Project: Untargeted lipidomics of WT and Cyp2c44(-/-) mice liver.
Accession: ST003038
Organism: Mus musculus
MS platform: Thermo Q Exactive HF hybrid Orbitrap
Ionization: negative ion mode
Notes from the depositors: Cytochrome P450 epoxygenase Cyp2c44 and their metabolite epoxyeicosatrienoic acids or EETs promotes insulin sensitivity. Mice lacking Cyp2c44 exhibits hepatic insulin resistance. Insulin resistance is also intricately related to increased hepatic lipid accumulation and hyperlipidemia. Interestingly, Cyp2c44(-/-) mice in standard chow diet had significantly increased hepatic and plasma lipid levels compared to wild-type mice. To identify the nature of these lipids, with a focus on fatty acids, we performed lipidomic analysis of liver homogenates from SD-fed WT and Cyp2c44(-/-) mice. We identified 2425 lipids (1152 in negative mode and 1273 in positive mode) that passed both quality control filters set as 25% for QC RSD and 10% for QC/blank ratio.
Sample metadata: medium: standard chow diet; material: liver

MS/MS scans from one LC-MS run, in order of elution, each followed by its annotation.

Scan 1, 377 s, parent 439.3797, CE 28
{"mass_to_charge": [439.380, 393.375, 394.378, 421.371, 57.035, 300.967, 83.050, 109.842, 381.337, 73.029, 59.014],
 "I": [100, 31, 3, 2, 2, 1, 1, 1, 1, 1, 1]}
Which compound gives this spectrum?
The ion is C27H51O4-.
Assigned peaks: 57.035: C3H5O- | 393.375: C26H49O2- (loss of CH2O2) | 439.380: precursor

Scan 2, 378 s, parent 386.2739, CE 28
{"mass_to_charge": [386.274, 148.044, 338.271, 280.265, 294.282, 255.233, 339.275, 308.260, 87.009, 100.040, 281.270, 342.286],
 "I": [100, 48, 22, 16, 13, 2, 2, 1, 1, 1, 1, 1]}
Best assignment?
Met-C16:0, CCCCCCCCCCCCCCCC(=O)NC(CCSC)C(=O)O or a close isomer (C21H41NO3S, [M-H]-).
Assigned peaks: 148.044: C5H10NO2S- | 255.233: C16H31O2- | 280.265: C18H34NO- | 294.282: C19H36NO- (loss of C2H4O2S) | 338.271: C20H36NO3- (loss of CH4S) | 386.274: precursor
Structure candidates for C21H41NO3S [M-H]-, most likely first: Met-C16:0, CCCCCCCCCCCCCCCC(=O)NC(CCSC)C(=O)O 0.93 | none of these 0.07

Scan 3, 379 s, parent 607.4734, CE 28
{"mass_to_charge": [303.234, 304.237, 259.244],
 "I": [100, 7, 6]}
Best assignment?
The ion is C40H63O4-.
Assigned peaks: 259.244: C19H31- | 303.234: C20H31O2-

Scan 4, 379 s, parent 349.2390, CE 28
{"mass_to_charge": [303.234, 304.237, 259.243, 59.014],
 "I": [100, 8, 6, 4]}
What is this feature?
The ion is C21H33O4-.
Assigned peaks: 59.014: C2H3O2- | 259.243: C19H31- (loss of C2H2O4) | 303.234: C20H31O2- (loss of CH2O2)

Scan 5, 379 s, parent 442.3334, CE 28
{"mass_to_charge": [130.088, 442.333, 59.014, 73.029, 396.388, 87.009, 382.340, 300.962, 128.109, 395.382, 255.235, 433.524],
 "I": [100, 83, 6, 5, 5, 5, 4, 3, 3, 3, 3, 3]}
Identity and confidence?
Likely formula C28H45NO3 ([M-H]-, ion C28H44NO3-). Class: Carboxylic acids and derivatives.
Assigned peaks: 59.014: C2H3O2- | 73.029: C3H5O2- | 87.009: C3H3O3- | 130.088: C6H12NO2- | 442.333: precursor

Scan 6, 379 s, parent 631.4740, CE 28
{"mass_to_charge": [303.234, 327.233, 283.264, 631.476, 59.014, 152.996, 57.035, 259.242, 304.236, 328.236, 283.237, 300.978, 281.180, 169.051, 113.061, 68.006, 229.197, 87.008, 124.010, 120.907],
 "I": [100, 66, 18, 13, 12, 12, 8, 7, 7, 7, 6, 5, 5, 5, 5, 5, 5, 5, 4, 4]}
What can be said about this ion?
The ion is C42H63O4-.
Assigned peaks: 57.035: C3H5O- | 59.014: C2H3O2- | 87.008: C3H3O3- | 113.061: C6H9O2- | 169.051: C8H9O4- | 229.197: C17H25- | 283.264: C18H35O2- | 303.234: C20H31O2- | 327.233: C22H31O2- | 631.476: precursor

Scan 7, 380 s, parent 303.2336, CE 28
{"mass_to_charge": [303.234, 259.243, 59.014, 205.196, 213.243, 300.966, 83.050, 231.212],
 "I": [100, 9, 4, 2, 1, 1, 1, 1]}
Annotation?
The ion is C20H31O2-. Class: Fatty Acyls. May be an in-source fragment.
Assigned peaks: 59.014: C2H3O2- | 83.050: C5H7O- | 205.196: C15H25- (loss of C5H6O2) | 231.212: C17H27- (loss of C3H4O2) | 259.243: C19H31- (loss of CO2) | 303.234: precursor

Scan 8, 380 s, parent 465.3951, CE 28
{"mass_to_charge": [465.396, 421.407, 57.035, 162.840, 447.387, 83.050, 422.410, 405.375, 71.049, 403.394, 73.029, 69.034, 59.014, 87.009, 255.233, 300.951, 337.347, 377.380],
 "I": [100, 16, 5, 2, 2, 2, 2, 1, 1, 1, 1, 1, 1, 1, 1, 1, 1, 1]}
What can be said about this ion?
The ion is C29H53O4-.
Assigned peaks: 57.035: C3H5O- | 59.014: C2H3O2- | 73.029: C3H5O2- | 83.050: C5H7O- | 87.009: C3H3O3- | 403.394: C28H51O- (loss of CH2O3) | 405.375: C27H49O2- (loss of C2H4O2) | 421.407: C28H53O2- (loss of CO2) | 465.396: precursor

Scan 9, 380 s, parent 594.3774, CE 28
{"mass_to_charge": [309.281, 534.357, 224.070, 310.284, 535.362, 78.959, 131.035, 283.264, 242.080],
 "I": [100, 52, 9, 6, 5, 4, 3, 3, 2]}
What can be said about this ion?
Lipid: LPC 20:1 (C28H56NO7P, [M+HCOO]-).
Assigned peaks: 224.070: C7H15NO5P- | 309.281: C20H37O2- | 534.357: C27H53NO7P- (loss of C2H4O2)

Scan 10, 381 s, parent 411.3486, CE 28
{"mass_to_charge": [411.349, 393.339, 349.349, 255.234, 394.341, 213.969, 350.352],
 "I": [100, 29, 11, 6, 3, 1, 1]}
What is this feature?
The ion is C25H47O4-.
Assigned peaks: 255.234: C16H31O2- | 349.349: C24H45O- (loss of CH2O3) | 393.339: C25H45O3- (loss of H2O) | 411.349: precursor

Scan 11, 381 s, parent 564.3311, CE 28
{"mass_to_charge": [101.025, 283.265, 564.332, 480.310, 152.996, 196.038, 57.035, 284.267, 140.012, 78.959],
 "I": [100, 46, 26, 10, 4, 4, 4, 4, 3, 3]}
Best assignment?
The ion is C27H51NO9P-.
Assigned peaks: 101.025: C4H5O3- | 152.996: C3H6O5P- | 196.038: C5H11NO5P- | 283.265: C18H35O2- | 480.310: C23H47NO7P- (loss of C4H4O2) | 564.332: precursor

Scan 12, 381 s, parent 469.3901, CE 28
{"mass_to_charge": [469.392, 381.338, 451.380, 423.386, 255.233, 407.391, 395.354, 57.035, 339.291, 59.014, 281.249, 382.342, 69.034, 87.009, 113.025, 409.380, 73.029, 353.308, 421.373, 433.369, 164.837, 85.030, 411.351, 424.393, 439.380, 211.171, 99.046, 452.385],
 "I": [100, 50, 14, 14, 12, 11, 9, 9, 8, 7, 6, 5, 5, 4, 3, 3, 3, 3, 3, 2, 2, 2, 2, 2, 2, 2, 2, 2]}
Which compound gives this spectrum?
The ion is C28H53O5-.
Assigned peaks: 57.035: C3H5O- | 59.014: C2H3O2- | 69.034: C4H5O- | 73.029: C3H5O2- | 85.030: C4H5O2- | 87.009: C3H3O3- | 113.025: C5H5O3- | 255.233: C16H31O2- | 281.249: C18H33O2- | 339.291: C21H39O3- | 381.338: C24H45O3- (loss of C4H8O2) | 395.354: C25H47O3- (loss of C3H6O2) | 407.391: C27H51O2- (loss of CH2O3) | 423.386: C27H51O3- (loss of CH2O2) | 433.369: C28H49O3- (loss of 2 H2O) | 451.380: C28H51O4- (loss of H2O) | 469.392: precursor

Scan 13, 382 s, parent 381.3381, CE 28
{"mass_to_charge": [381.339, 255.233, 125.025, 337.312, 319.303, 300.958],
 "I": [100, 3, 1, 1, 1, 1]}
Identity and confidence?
Likely formula C24H46O3 ([M-H]-, ion C24H45O3-).
Assigned peaks: 255.233: C16H31O2- | 337.312: C22H41O2- (loss of C2H4O) | 381.339: precursor

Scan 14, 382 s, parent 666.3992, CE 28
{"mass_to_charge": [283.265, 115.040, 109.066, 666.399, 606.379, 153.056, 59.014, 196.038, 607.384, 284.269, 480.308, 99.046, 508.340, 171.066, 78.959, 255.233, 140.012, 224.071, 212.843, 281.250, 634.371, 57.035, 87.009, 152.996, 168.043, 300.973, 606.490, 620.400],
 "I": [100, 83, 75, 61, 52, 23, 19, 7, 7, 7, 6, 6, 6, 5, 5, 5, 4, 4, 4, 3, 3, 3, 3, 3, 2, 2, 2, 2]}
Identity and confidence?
The ion is C32H61NO11P-. Class: Glycerophospholipids.
Assigned peaks: 59.014: C2H3O2- | 78.959: O3P- | 99.046: C5H7O2- | 109.066: C7H9O- | 115.040: C5H7O3- | 153.056: C8H9O3- | 171.066: C8H11O4- | 196.038: C5H11NO5P- | 255.233: C16H31O2- | 283.265: C18H35O2- | 480.308: C23H47NO7P- | 508.340: C25H51NO7P- | 606.379: C30H57NO9P- (loss of C2H4O2) | 666.399: precursor

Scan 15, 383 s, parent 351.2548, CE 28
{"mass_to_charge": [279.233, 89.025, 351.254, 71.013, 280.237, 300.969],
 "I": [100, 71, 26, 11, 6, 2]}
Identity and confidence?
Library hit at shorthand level: FA 18:2 ester of lactic acid | C21H36O4 | [M-H]-. Compound class: fatty acid ester.
Assigned peaks: 71.013: C3H3O2- | 89.025: C3H5O3- | 279.233: C18H31O2- (loss of C3H4O2) | 351.254: precursor

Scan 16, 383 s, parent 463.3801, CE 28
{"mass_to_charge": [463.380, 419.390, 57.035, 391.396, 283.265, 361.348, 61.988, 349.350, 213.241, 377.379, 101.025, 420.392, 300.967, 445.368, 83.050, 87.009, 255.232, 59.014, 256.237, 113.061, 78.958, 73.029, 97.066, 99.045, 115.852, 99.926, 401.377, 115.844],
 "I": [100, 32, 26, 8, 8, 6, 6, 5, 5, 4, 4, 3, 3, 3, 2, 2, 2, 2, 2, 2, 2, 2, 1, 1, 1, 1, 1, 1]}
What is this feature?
The ion is C29H51O4-.
Assigned peaks: 57.035: C3H5O- | 59.014: C2H3O2- | 83.050: C5H7O- | 87.009: C3H3O3- | 97.066: C6H9O- | 99.045: C5H7O2- | 101.025: C4H5O3- | 113.061: C6H9O2- | 283.265: C18H35O2- | 361.348: C25H45O- | 377.379: C26H49O- (loss of C3H2O3) | 391.396: C27H51O- (loss of C2O3) | 419.390: C28H51O2- (loss of CO2) | 445.368: C29H49O3- (loss of H2O) | 463.380: precursor

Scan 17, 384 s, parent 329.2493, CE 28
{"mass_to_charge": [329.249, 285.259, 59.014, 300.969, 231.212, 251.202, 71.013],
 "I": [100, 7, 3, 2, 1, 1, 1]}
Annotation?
The ion is C22H33O2-.
Assigned peaks: 59.014: C2H3O2- | 71.013: C3H3O2- | 231.212: C17H27- (loss of C5H6O2) | 251.202: C16H27O2- (loss of C6H6) | 285.259: C21H33- (loss of CO2) | 329.249: precursor

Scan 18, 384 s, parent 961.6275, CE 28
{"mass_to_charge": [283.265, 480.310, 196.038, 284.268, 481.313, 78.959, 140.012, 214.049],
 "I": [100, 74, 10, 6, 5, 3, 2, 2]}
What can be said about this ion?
The ion is C46H95N2O14P2-. Class: Glycerophospholipids.
Assigned peaks: 196.038: C5H11NO5P- | 283.265: C18H35O2- | 480.310: C23H47NO7P-

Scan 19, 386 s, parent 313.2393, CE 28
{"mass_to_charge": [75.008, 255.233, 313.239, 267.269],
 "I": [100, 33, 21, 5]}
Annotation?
The ion is C18H33O4-.
Assigned peaks: 75.008: C2H3O3- | 255.233: C16H31O2- (loss of C2H2O2) | 313.239: precursor

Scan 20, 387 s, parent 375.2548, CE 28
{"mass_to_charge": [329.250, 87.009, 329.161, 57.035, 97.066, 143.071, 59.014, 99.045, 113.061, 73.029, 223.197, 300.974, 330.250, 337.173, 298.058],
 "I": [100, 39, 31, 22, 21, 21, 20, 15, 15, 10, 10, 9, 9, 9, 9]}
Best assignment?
The ion is C23H35O4-. Class: Fatty Acyls.
Assigned peaks: 57.035: C3H5O- | 59.014: C2H3O2- | 87.009: C3H3O3- | 97.066: C6H9O- | 99.045: C5H7O2- | 113.061: C6H9O2- | 143.071: C7H11O3- | 329.250: C22H33O2- (loss of CH2O2)

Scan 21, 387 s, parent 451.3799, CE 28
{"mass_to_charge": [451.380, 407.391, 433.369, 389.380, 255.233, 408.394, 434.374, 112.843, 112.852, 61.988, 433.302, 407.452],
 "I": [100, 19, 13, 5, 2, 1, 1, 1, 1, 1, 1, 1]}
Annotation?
The ion is C28H51O4-.
Assigned peaks: 255.233: C16H31O2- | 389.380: C27H49O- (loss of CH2O3) | 407.391: C27H51O2- (loss of CO2) | 433.369: C28H49O3- (loss of H2O) | 451.380: precursor

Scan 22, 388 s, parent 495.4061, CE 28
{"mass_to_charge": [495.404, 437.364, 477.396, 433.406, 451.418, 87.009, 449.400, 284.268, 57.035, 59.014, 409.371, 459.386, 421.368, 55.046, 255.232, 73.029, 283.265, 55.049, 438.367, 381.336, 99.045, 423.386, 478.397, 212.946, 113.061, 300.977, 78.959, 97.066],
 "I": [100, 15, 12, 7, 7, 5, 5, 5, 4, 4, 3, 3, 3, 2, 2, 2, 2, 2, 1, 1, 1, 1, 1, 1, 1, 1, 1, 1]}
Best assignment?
The ion is C30H55O5-.
Assigned peaks: 57.035: C3H5O- | 59.014: C2H3O2- | 73.029: C3H5O2- | 87.009: C3H3O3- | 97.066: C6H9O- | 99.045: C5H7O2- | 113.061: C6H9O2- | 283.265: C18H35O2- | 421.368: C27H49O3- (loss of C3H6O2) | 423.386: C27H51O3- (loss of C3H4O2) | 433.406: C29H53O2- (loss of CH2O3) | 437.364: C27H49O4- (loss of C3H6O) | 449.400: C29H53O3- (loss of CH2O2) | 451.418: C29H55O3- (loss of CO2) | 459.386: C30H51O3- (loss of 2 H2O) | 477.396: C30H53O4- (loss of H2O) | 495.404: precursor
